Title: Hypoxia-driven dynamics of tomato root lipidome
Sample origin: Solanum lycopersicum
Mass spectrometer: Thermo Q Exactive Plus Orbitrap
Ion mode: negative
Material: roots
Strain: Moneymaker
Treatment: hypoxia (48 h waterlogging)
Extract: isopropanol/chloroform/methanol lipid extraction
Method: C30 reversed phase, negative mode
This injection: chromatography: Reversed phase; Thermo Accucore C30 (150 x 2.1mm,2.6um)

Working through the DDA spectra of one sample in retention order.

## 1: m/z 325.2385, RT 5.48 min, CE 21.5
69.048 35
69.052 9
279.202 3
279.233 100 C18H31O2- loss of CH2O2
279.265 2
Annotation: The ion is C19H33O4-.

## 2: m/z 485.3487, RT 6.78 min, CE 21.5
53.929 5
111.080 60
155.070 4
173.081 26 C8H13O4-
229.108 77 C11H17O5-
247.119 61 C11H19O6-
247.144 3
255.233 87 C16H31O2-
255.254 2
485.349 100 C27H49O7- precursor
Annotation: The ion is C27H49O7-.

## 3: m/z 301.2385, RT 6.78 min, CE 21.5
53.943 3
78.958 5
199.850 23
242.823 6
243.824 7
255.233 100 C16H31O2- loss of CH2O2
255.253 2
Annotation: The ion is C17H33O4-.

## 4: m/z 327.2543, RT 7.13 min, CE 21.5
71.024 27
71.028 8
75.007 17
83.049 6
144.922 6
281.248 100 C18H33O2- loss of CH2O2
327.255 11 C19H35O4- precursor
Annotation: The ion is C19H35O4-.

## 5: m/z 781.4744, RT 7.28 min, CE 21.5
71.012 11
89.023 7
101.023 12
113.024 6 C5H5O3-
137.022 5
161.045 10 C6H9O5-
179.055 17 C6H11O6-
212.205 6
462.913 6
694.784 7
716.309 6
735.469 100 C41H67O11- loss of CH2O2
Annotation: The ion is C42H69O13-.

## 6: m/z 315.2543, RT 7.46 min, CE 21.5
100.884 13
224.865 20
231.203 15
239.817 36
269.249 100 C17H33O2- loss of CH2O2
315.251 24 C18H35O4- precursor
Annotation: The ion is C18H35O4-.

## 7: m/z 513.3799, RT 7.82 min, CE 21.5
57.043 6
125.096 38
183.101 13
187.097 21 C9H15O4-
201.112 13 C10H17O4-
243.124 33 C12H19O5-
255.234 17 C16H31O2-
257.139 8 C13H21O5-
261.134 46 C12H21O6-
269.249 56 C17H33O2-
275.150 16 C13H23O6-
458.374 6
513.379 100 C29H53O7- precursor
Annotation: Ion formula probably C29H53O7-.

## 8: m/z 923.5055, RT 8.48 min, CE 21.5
78.957 4
86.042 2
104.871 3
152.995 77
171.005 7 C3H8O6P-
193.245 2
258.022 3
279.232 5
433.236 99 C21H38O7P-
478.475 3
489.263 9
569.229 10 C24H43O11P2-
643.266 4 C27H49O13P2-
923.506 100 C45H81O15P2- precursor
Annotation: [M-H]- of C45H82O15P2: DLCL 36:4, CCCCCC=CC=CCCCCCCCCC(=O)OCC(O)COP(=O)(O)OCC(O)COP(=O)(O)OCC(O)COC(=O)CCCCCCCCC=CC=CCCCCC, or an isomer much like it.
Chance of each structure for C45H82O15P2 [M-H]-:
- 0.33 DLCL 36:4, CCCCCC=CC=CCCCCCCCCC(=O)OCC(O)COP(=O)(O)OCC(O)COP(=O)(O)OCC(O)COC(=O)CCCCCCCCC=CC=CCCCCC
- 0.67 other

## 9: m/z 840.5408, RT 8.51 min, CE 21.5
75.023 4
277.218 12 C18H29O2-
279.233 56 C18H31O2-
293.212 28 C18H29O3-
295.227 10
307.227 13 C19H31O3-
330.348 5
336.756 4
365.273 4
429.271 4
587.185 5
667.414 5
772.131 5
780.519 100 C43H75NO9P- loss of C2H4O2
794.537 18
Annotation: The ion is C45H79NO11P-. Class: Glycerophospholipids.

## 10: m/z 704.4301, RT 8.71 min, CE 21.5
203.179 4
247.170 45 C16H23O2-
277.217 100 C18H29O2-
444.217 7 C21H35NO7P-
474.263 3
704.430 27 C39H63NO8P- precursor
Annotation: Lipid PE 34:7 (C39H64NO8P, [M-H]-); chains and positions are not fixed.

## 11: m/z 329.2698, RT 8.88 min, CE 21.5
135.863 15
283.263 100 C18H35O2- loss of CH2O2
285.911 23
Annotation: The ion is C19H37O4-. Class: Fatty Acyls.

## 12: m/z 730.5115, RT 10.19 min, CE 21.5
76.058 6
89.023 16
101.023 7
113.023 8
119.034 13
158.975 7
179.055 11 C6H11O6-
504.441 26 C32H58NO3-
522.452 12 C32H60NO4-
684.506 100 C38H70NO9- loss of CH2O2
730.516 16 C39H72NO11- precursor
Annotation: The ion is C39H72NO11-.

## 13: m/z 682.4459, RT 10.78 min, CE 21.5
125.096 5
148.973 3
203.180 14 C15H23-
247.146 6 C12H24O3P-
247.170 100 C16H23O2-
255.232 26 C16H31O2-
283.262 3
298.733 3
452.277 10 C21H43NO7P-
537.651 4
682.444 24 C37H65NO8P- precursor
Annotation: C37H65NO8P-; most likely C37H66NO8P as [M-H]-. No structure assigned. Class: Glycerophospholipids.

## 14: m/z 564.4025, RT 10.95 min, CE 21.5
71.044 14
168.017 3
183.871 3
214.048 3
321.235 3
367.358 100 C24H47O2-
564.404 43 C29H59NO7P- precursor
Annotation: Lipid: LPE 24:0 (C29H60NO7P, [M-H]-). Branching and the place of the chain on the backbone are not determined.

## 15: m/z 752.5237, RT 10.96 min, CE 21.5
76.080 2
152.995 7
277.217 5 C18H29O2-
279.233 59 C18H31O2-
293.249 50 C19H33O2-
472.279 2
490.291 3
685.808 2
752.523 100 C42H75NO8P- precursor
Annotation: C42H75NO8P-; most likely C42H76NO8P as [M-H]-. No structure assigned. Class: Glycerophospholipids.

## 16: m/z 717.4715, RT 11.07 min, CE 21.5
60.070 1
66.935 2
152.994 7
192.044 1
207.134 1
227.201 14 C14H27O2-
253.217 63 C16H29O2-
279.233 9 C18H31O2-
347.286 1
381.271 1
389.209 4 C19H34O6P-
401.442 2
463.246 4 C22H40O8P-
481.255 2
494.751 2
717.471 100 C38H70O10P- precursor
Annotation: The ion is C38H70O10P-. Class: Glycerophospholipids.

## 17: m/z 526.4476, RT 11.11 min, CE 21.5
63.014 9
71.010 8
108.139 8
350.409 10
359.039 10
480.442 100 C30H58NO3- loss of CH2O2
Annotation: The ion is C31H60NO5-.

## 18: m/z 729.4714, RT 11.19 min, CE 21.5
81.054 5
152.995 9
239.201 65 C15H27O2-
269.211 6 C16H29O3-
270.215 5
279.232 34 C18H31O2-
415.225 7 C21H36O6P-
712.538 4
729.470 100 C39H70O10P- precursor
Annotation: Level 3: PG 15:1_18:2 | C39H71O10P | [M-H]-. Chain lengths come from the fragments; sn-positions and double-bond positions are open.

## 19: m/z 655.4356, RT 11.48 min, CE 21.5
60.937 7
67.985 7
75.936 7
78.958 25
112.061 7
152.995 35
202.059 7
241.217 77 C15H29O2-
277.217 45 C18H29O2-
377.210 100 C18H34O6P-
395.220 43 C18H36O7P-
413.210 33 C21H34O6P-
655.434 74 C36H64O8P- precursor
Annotation: Lipid: PA 15:0_18:3 (C36H65O8P, [M-H]-). Double-bond positions are not determined.

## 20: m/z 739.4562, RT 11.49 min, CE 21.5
55.010 18
152.995 23 C3H6O5P-
188.198 19
253.216 23 C16H29O2-
277.218 64 C18H29O2-
278.223 25
279.233 57 C18H31O2-
413.209 69 C21H34O6P-
415.225 70 C21H36O6P-
423.990 28
433.233 24
632.681 23
693.451 100 C39H66O8P- loss of CH2O2
Annotation: The ion is C40H68O10P-. Class: Glycerophospholipids.

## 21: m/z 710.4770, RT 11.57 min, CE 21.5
63.897 3
78.944 4
98.939 3
123.888 4
140.011 4 C2H7NO4P-
229.279 4
249.185 10 C16H25O2-
251.202 8 C16H27O2-
253.217 23 C16H29O2-
255.233 41 C16H31O2-
275.202 100 C18H27O2-
277.217 70 C18H29O2-
279.234 11
281.249 9 C18H33O2-
369.668 3
452.278 12 C21H43NO7P-
456.049 4
626.518 4
639.000 4
710.475 75 C39H69NO8P- precursor
Annotation: [M-H]- of PE 34:4, C39H70NO8P (rule-based lipid annotation).

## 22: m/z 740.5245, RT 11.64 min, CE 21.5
152.995 7 C3H6O5P-
277.216 2
278.219 3
279.233 85 C18H31O2-
280.233 5
281.249 35 C18H33O2-
458.268 2
460.284 4 C23H43NO6P-
740.523 100 C41H75NO8P- precursor
Annotation: C41H75NO8P-; most likely C41H76NO8P as [M-H]-. No structure assigned. Class: Glycerophospholipids.
